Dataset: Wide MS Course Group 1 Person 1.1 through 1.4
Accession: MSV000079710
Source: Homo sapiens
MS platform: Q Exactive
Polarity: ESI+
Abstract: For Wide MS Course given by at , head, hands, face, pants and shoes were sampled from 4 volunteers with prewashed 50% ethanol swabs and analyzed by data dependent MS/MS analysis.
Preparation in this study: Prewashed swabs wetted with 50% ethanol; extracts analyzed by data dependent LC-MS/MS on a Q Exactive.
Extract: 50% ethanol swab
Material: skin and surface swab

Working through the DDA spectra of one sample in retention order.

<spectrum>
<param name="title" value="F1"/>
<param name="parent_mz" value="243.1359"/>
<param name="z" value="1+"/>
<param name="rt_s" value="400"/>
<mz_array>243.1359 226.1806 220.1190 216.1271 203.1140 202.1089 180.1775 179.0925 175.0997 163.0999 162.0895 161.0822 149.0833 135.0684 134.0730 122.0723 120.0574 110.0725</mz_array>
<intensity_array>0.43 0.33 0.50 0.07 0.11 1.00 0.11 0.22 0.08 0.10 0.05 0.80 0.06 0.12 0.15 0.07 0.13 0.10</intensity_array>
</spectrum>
Ion formula C12H15N6+; adduct and structure open. Another ion of the same compound would help confirm this. (p = 0.95).
Fragment ions: m/z 243.1359 precursor; m/z 202.1089 C10H12N5+ loss of C2H3N; m/z 161.0822 C8H9N4+ loss of C4H6N2; m/z 149.0833 C7H9N4+ loss of C5H6N2; m/z 122.0723 C6H8N3+ loss of C6H7N3

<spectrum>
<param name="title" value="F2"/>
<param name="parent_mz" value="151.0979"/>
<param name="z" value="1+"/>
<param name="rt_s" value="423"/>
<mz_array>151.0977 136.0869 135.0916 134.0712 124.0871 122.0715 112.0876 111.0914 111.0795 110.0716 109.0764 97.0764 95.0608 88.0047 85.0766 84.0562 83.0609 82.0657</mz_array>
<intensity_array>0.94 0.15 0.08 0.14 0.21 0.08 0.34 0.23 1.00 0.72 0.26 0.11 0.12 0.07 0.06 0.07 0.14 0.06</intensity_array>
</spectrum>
Ion formula C7H11N4+; adduct and structure open. (p = 0.99).
Fragment ions: m/z 151.0977 precursor; m/z 134.0712 C7H8N3+ loss of NH3; m/z 124.0871 C6H10N3+ loss of HCN; m/z 122.0715 C6H8N3+ loss of CH3N; m/z 112.0876 C5H10N3+ loss of C2HN; m/z 111.0914 C6H11N2+ loss of CN2; m/z 110.0716 C5H8N3+ loss of C2H3N; m/z 109.0764 C6H9N2+ loss of CH2N2; m/z 97.0764 C5H9N2+ loss of C2H2N2; m/z 95.0608 C5H7N2+ loss of C2H4N2; m/z 85.0766 C4H9N2+ loss of C3H2N2; m/z 84.0562 C3H6N3+ loss of C4H5N; m/z 83.0609 C4H7N2+ loss of C3H4N2; m/z 82.0657 C5H8N+ loss of C2H3N3

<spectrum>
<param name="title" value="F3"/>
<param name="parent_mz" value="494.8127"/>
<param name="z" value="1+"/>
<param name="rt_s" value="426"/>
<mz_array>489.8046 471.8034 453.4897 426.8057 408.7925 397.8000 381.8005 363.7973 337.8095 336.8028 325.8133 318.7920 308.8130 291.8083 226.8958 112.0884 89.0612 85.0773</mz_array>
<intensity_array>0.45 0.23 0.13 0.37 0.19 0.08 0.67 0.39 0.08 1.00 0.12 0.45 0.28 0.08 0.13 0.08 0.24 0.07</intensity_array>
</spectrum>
Unknown.

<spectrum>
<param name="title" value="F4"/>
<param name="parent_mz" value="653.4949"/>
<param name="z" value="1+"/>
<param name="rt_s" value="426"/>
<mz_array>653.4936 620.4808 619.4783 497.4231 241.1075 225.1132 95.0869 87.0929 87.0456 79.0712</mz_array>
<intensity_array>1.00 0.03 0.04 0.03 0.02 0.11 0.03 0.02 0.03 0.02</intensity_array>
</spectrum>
No annotation.

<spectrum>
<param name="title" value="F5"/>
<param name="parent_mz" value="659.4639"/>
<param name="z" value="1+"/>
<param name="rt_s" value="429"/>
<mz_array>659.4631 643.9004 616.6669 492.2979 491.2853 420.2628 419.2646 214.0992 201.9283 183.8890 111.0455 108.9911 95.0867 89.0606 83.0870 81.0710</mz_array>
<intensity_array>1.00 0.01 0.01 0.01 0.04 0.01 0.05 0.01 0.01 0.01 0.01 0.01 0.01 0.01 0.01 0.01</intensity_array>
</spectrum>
Unassigned.

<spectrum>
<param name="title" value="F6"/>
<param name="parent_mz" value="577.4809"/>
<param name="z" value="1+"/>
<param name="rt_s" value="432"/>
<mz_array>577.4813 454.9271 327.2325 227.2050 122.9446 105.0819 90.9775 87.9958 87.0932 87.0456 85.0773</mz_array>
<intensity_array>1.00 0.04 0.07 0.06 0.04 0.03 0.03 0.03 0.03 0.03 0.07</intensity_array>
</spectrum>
Not annotated.

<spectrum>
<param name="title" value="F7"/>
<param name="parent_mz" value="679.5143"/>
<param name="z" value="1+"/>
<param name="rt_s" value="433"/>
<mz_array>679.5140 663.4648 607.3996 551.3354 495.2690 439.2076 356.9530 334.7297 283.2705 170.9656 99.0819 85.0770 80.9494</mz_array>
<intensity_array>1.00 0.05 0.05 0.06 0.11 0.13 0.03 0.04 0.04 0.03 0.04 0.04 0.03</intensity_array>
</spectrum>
Not annotated.

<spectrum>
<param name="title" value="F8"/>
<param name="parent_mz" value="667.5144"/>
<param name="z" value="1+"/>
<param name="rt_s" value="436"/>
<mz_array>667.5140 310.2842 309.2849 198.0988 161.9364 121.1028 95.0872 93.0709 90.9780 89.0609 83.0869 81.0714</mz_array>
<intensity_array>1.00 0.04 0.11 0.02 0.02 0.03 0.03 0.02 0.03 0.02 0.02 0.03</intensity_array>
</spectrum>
Not annotated.

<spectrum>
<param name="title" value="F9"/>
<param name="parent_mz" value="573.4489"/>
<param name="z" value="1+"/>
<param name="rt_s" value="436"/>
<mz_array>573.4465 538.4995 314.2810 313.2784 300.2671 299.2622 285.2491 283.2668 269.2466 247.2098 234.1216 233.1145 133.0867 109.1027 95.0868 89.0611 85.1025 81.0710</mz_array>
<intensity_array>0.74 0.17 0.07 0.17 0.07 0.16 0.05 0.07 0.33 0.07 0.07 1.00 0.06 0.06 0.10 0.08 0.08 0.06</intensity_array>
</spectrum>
Not annotated.

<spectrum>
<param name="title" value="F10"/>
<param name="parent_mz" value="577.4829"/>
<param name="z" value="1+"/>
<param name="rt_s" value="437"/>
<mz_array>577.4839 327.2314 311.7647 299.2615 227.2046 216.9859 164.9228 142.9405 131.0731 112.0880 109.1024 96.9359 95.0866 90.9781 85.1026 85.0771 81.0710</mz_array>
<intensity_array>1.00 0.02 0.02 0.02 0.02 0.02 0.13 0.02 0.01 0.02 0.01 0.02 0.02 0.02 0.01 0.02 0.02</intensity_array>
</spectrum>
Unassigned.

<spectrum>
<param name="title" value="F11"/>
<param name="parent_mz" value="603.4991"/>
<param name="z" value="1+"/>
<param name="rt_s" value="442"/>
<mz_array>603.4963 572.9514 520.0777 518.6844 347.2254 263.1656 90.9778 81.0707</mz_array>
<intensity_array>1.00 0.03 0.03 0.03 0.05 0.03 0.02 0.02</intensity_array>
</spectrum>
Not annotated.

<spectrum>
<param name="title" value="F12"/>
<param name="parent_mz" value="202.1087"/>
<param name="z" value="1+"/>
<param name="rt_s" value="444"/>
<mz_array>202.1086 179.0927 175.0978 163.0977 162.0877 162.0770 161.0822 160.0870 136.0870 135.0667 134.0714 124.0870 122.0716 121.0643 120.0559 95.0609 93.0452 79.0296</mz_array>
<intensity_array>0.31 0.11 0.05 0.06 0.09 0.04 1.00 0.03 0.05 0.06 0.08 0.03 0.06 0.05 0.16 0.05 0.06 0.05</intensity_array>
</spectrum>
Ion formula C10H12N5+; adduct and structure open. (p = 0.99).
Fragment ions: m/z 202.1086 precursor; m/z 175.0978 C9H11N4+ loss of HCN; m/z 163.0977 C8H11N4+ loss of C2HN; m/z 162.0770 C7H8N5+ loss of C3H4; m/z 161.0822 C8H9N4+ loss of C2H3N; m/z 136.0870 C7H10N3+ loss of C3H2N2; m/z 135.0667 C6H7N4+ loss of C4H5N; m/z 134.0714 C7H8N3+ loss of C3H4N2; m/z 122.0716 C6H8N3+ loss of C4H4N2; m/z 120.0559 C6H6N3+ loss of C4H6N2; m/z 95.0609 C5H7N2+ loss of C5H5N3; m/z 93.0452 C5H5N2+ loss of C5H7N3; m/z 79.0296 C4H3N2+ loss of C6H9N3

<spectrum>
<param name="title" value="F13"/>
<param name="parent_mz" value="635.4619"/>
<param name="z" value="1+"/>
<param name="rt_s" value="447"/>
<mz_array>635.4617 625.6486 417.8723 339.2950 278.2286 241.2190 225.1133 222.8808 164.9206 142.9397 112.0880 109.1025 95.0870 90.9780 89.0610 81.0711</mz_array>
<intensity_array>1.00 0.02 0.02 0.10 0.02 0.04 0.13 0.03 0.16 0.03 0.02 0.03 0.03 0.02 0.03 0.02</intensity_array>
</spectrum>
Not annotated.

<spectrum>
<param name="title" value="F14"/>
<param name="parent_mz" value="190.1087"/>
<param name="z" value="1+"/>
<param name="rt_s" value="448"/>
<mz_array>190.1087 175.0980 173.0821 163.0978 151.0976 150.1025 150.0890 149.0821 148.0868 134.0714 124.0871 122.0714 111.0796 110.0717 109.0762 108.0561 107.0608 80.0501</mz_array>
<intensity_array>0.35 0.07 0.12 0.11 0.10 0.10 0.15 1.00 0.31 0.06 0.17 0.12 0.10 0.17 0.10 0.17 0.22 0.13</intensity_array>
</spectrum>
Ion formula C9H12N5+; adduct and structure open. (p = 0.97).
Fragment ions: m/z 190.1087 precursor; m/z 173.0821 C9H9N4+ loss of NH3; m/z 163.0978 C8H11N4+ loss of HCN; m/z 151.0976 C7H11N4+ loss of C2HN; m/z 150.1025 C8H12N3+ loss of CN2; m/z 149.0821 C7H9N4+ loss of C2H3N; m/z 148.0868 C8H10N3+ loss of CH2N2; m/z 134.0714 C7H8N3+ loss of C2H4N2; m/z 124.0871 C6H10N3+ loss of C3H2N2; m/z 122.0714 C6H8N3+ loss of C3H4N2; m/z 110.0717 C5H8N3+ loss of C4H4N2; m/z 109.0762 C6H9N2+ loss of C3H3N3; m/z 108.0561 C5H6N3+ loss of C4H6N2; m/z 107.0608 C6H7N2+ loss of C3H5N3; m/z 80.0501 C5H6N+ loss of C4H6N4

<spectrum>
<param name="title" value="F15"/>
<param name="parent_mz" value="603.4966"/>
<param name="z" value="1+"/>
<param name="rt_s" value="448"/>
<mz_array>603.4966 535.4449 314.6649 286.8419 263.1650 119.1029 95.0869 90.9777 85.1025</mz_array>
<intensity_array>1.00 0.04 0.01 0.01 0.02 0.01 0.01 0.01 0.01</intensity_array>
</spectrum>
No confident match or formula.

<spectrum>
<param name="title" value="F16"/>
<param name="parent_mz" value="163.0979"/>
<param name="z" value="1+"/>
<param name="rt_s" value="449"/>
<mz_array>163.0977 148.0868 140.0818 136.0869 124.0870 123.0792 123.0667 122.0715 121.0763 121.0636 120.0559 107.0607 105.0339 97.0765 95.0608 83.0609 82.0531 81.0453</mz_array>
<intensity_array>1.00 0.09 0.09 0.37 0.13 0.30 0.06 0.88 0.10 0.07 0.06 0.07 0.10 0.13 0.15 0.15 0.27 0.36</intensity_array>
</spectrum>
Ion formula C8H11N4+; adduct and structure open. (p = 1.00).
Fragment ions: m/z 163.0977 precursor; m/z 136.0869 C7H10N3+ loss of HCN; m/z 124.0870 C6H10N3+ loss of C2HN; m/z 123.0792 C6H9N3+•; m/z 123.0667 C5H7N4+ loss of C3H4; m/z 122.0715 C6H8N3+ loss of C2H3N; m/z 121.0763 C7H9N2+ loss of CH2N2; m/z 120.0559 C6H6N3+ loss of C2H5N; m/z 107.0607 C6H7N2+ loss of C2H4N2; m/z 97.0765 C5H9N2+ loss of C3H2N2; m/z 95.0608 C5H7N2+ loss of C3H4N2; m/z 83.0609 C4H7N2+ loss of C4H4N2; m/z 81.0453 C4H5N2+ loss of C4H6N2

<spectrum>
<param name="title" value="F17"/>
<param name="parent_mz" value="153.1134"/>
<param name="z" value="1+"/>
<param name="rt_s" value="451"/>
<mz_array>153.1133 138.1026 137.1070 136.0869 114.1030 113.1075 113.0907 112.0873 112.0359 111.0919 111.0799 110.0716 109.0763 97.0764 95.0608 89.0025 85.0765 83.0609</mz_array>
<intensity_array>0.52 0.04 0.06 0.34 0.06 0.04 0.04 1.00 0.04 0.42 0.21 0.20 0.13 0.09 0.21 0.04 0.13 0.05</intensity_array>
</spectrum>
Ion formula C7H13N4+; adduct and structure open. (p = 1.00).
Fragment ions: m/z 153.1133 precursor; m/z 136.0869 C7H10N3+ loss of NH3; m/z 114.1030 C5H12N3+ loss of C2HN; m/z 113.1075 C6H13N2+ loss of CN2; m/z 112.0873 C5H10N3+ loss of C2H3N; m/z 111.0919 C6H11N2+ loss of CH2N2; m/z 110.0716 C5H8N3+ loss of C2H5N; m/z 109.0763 C6H9N2+ loss of CH4N2; m/z 97.0764 C5H9N2+ loss of C2H4N2; m/z 95.0608 C5H7N2+ loss of C2H6N2; m/z 85.0765 C4H9N2+ loss of C3H4N2; m/z 83.0609 C4H7N2+ loss of C3H6N2

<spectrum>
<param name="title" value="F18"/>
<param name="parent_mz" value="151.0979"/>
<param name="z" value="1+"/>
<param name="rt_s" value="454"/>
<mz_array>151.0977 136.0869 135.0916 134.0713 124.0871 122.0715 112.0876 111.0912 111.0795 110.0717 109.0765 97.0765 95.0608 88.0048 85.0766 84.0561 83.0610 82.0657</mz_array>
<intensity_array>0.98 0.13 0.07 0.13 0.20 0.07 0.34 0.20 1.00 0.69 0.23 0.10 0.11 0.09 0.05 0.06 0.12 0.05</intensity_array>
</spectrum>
Ion formula C7H11N4+; adduct and structure open. (p = 0.99).
Fragment ions: m/z 151.0977 precursor; m/z 134.0713 C7H8N3+ loss of NH3; m/z 124.0871 C6H10N3+ loss of HCN; m/z 122.0715 C6H8N3+ loss of CH3N; m/z 112.0876 C5H10N3+ loss of C2HN; m/z 111.0912 C6H11N2+ loss of CN2; m/z 110.0717 C5H8N3+ loss of C2H3N; m/z 109.0765 C6H9N2+ loss of CH2N2; m/z 97.0765 C5H9N2+ loss of C2H2N2; m/z 95.0608 C5H7N2+ loss of C2H4N2; m/z 85.0766 C4H9N2+ loss of C3H2N2; m/z 84.0561 C3H6N3+ loss of C4H5N; m/z 83.0610 C4H7N2+ loss of C3H4N2; m/z 82.0657 C5H8N+ loss of C2H3N3

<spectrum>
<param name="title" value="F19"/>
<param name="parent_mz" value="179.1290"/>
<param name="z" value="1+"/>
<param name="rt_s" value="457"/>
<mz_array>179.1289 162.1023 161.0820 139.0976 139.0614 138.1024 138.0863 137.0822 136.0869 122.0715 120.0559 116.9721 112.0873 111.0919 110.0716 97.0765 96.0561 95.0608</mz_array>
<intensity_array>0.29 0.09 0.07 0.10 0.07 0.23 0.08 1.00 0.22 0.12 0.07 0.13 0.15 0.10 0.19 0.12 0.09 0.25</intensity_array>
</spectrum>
Ion formula C9H15N4+; adduct and structure open. (p = 1.00).
Fragment ions: m/z 179.1289 precursor; m/z 162.1023 C9H12N3+ loss of NH3; m/z 139.0976 C6H11N4+ loss of C3H4; m/z 138.1024 C7H12N3+ loss of C2H3N; m/z 137.0822 C6H9N4+ loss of C3H6; m/z 136.0869 C7H10N3+ loss of C2H5N; m/z 122.0715 C6H8N3+ loss of C3H7N; m/z 120.0559 C6H6N3+ loss of C3H9N; m/z 112.0873 C5H10N3+ loss of C4H5N; m/z 111.0919 C6H11N2+ loss of C3H4N2; m/z 110.0716 C5H8N3+ loss of C4H7N; m/z 97.0765 C5H9N2+ loss of C4H6N2; m/z 96.0561 C4H6N3+ loss of C5H9N; m/z 95.0608 C5H7N2+ loss of C4H8N2

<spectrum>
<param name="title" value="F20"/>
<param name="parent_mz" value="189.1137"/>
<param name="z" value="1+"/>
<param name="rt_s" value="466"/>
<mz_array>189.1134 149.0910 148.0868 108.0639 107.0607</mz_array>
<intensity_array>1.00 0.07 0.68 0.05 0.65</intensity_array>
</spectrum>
Ion formula C10H13N4+; adduct and structure open. (p = 0.99).
Fragment ions: m/z 189.1134 precursor; m/z 148.0868 C8H10N3+ loss of C2H3N; m/z 107.0607 C6H7N2+ loss of C4H6N2

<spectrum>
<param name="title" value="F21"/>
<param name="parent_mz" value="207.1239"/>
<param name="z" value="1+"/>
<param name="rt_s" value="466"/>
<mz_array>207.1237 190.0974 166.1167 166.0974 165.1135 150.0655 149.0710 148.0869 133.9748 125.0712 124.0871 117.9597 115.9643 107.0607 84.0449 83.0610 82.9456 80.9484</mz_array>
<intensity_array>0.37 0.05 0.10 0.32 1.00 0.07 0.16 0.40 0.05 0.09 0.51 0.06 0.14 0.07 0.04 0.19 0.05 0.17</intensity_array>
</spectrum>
Ion formula C10H15N4O+; adduct and structure open. (p = 1.00).
Fragment ions: m/z 207.1237 precursor; m/z 190.0974 C10H12N3O+ loss of NH3; m/z 166.0974 C8H12N3O+ loss of C2H3N; m/z 165.1135 C8H13N4+ loss of C2H2O; m/z 150.0655 C7H8N3O+ loss of C3H7N; m/z 149.0710 C8H9N2O+ loss of C2H6N2; m/z 148.0869 C8H10N3+ loss of C2H5NO; m/z 125.0712 C6H9N2O+ loss of C4H6N2; m/z 124.0871 C6H10N3+ loss of C4H5NO; m/z 107.0607 C6H7N2+ loss of C4H8N2O; m/z 84.0449 C4H6NO+ loss of C6H9N3; m/z 83.0610 C4H7N2+ loss of C6H8N2O

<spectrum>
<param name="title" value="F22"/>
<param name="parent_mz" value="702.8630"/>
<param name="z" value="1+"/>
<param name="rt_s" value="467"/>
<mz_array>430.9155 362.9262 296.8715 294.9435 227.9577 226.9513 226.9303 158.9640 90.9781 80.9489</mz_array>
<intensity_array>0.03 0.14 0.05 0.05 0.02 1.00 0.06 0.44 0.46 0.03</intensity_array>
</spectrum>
Unknown.

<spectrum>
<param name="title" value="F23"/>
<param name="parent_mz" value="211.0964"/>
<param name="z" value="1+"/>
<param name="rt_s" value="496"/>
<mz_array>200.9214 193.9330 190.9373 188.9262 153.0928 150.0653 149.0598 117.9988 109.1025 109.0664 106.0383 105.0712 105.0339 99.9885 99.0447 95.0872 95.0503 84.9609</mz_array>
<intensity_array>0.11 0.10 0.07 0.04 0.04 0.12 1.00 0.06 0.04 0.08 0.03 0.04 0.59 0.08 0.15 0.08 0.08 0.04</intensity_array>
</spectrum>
Likely formula C11H14O4 ([M+H]+, ion C11H15O4+). Class: Benzene and substituted derivatives. (p = 0.99).
Structure candidates for C11H14O4 [M+H]+, most likely first: 56% 2-(2-Hydroxyethoxy)ethyl benzoate, O=C(OCCOCCO)c1ccccc1; 44% none of these
Fragment ions: m/z 149.0598 C9H9O2+ loss of C2H6O2; m/z 105.0339 C7H5O+ loss of C4H10O3; m/z 99.0447 C5H7O2+ loss of C6H8O2

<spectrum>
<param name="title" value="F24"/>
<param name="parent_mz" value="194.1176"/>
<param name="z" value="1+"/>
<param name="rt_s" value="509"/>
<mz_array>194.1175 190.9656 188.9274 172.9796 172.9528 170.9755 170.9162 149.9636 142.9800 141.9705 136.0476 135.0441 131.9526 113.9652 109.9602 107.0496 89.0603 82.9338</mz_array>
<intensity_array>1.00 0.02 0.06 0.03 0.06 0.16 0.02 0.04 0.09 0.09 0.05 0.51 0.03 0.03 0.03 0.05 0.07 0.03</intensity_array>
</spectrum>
Ion formula C11H16NO2+; adduct and structure open. (p = 0.90).
Fragment ions: m/z 194.1175 precursor; m/z 135.0441 C8H7O2+ loss of C3H9N; m/z 107.0496 C7H7O+ loss of C4H9NO

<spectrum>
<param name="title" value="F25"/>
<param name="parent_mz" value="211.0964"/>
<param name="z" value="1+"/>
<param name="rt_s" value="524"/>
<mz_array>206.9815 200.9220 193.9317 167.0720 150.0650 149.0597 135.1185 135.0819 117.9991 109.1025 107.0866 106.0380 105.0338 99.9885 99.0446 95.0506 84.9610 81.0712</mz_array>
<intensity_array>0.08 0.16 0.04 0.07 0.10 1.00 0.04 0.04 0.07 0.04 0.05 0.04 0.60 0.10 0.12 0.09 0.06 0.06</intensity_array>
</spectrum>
Likely formula C11H14O4 ([M+H]+, ion C11H15O4+). Class: Benzene and substituted derivatives. (p = 0.99).
Structure candidates for C11H14O4 [M+H]+, most likely first: 56% 2-(2-Hydroxyethoxy)ethyl benzoate, O=C(OCCOCCO)c1ccccc1; 44% none of these
Fragment ions: m/z 149.0597 C9H9O2+ loss of C2H6O2; m/z 107.0866 C8H11+ loss of C3H4O4; m/z 105.0338 C7H5O+ loss of C4H10O3; m/z 99.0446 C5H7O2+ loss of C6H8O2
